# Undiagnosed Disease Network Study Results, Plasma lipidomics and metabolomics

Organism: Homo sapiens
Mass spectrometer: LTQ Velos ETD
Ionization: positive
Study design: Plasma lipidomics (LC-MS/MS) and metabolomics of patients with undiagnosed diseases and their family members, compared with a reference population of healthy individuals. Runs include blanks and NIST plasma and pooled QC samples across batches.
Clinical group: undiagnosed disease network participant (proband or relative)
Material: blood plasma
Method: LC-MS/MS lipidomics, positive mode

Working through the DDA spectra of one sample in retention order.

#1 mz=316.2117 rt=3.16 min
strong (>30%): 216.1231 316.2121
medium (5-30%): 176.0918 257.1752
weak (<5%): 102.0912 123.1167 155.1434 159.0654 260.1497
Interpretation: Likely formula C16H29NO5 ([M+H]+, ion C16H30NO5+).
Peak formulas, by exact mass: 316.2121: precursor; 257.1752: C14H25O4+ (C2H5NO lost); 216.1231: C10H18NO4+; 176.0918: C7H14NO4+; 159.0654: C7H11O4+; 123.1167: C9H15+; 102.0912: C5H12NO+
Possible structures for C16H29NO5 [M+H]+ (probability): COC(=O)CCC(=O)OCCN1C(C)(C)CC(O)CC1(C)C (37%); C=C(CC(=O)OC)OOCCN1C(C)(C)CC(O)CC1(C)C (17%); not listed (46%)

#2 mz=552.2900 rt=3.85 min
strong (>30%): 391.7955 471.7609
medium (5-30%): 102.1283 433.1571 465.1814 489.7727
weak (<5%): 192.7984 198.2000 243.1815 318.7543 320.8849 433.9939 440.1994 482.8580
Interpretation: Unassigned.

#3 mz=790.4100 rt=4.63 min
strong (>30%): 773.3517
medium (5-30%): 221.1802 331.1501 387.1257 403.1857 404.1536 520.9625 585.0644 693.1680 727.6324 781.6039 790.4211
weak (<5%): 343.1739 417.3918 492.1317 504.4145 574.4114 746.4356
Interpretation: Unknown.

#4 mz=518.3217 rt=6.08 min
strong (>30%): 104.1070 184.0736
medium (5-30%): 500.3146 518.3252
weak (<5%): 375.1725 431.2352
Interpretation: Level 3: LPC 18:3 | C26H48NO7P | [M+H]+. The chain is known only by its carbons and double bonds.
Peak formulas, by exact mass: 518.3252: precursor; 500.3146: C26H47NO6P+ (H2O lost); 184.0736: C5H15NO4P+; 104.1070: C5H14NO+

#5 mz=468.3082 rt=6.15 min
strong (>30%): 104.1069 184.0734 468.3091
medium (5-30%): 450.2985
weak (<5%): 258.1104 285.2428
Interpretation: Fragments are those of a lysophosphatidylcholine. Mass fits LPC 14:0, C22H46NO7P, as [M+H]+.
Peak formulas, by exact mass: 468.3091: precursor; 450.2985: C22H45NO6P+ (H2O lost); 285.2428: C17H33O3+; 184.0734: C5H15NO4P+; 104.1069: C5H14NO+

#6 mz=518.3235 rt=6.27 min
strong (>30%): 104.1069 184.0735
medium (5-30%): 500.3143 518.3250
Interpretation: LPC 18:3, C26H48NO7P, [M+H]+; lysophosphatidylcholine by its class-specific fragments.
Peak formulas, by exact mass: 518.3250: precursor; 500.3143: C26H47NO6P+ (H2O lost); 184.0735: C5H15NO4P+; 104.1069: C5H14NO+

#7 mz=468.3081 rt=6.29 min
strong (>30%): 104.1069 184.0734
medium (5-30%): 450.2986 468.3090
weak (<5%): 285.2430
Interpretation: Level 3: LPC 14:0 | C22H46NO7P | [M+H]+.
Peak formulas, by exact mass: 468.3090: precursor; 450.2986: C22H45NO6P+ (H2O lost); 285.2430: C17H33O3+; 184.0734: C5H15NO4P+; 104.1069: C5H14NO+

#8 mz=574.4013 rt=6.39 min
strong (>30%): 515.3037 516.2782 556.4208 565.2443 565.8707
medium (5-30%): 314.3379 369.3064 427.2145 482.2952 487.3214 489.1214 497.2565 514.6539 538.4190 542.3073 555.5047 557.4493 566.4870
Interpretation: Unknown.
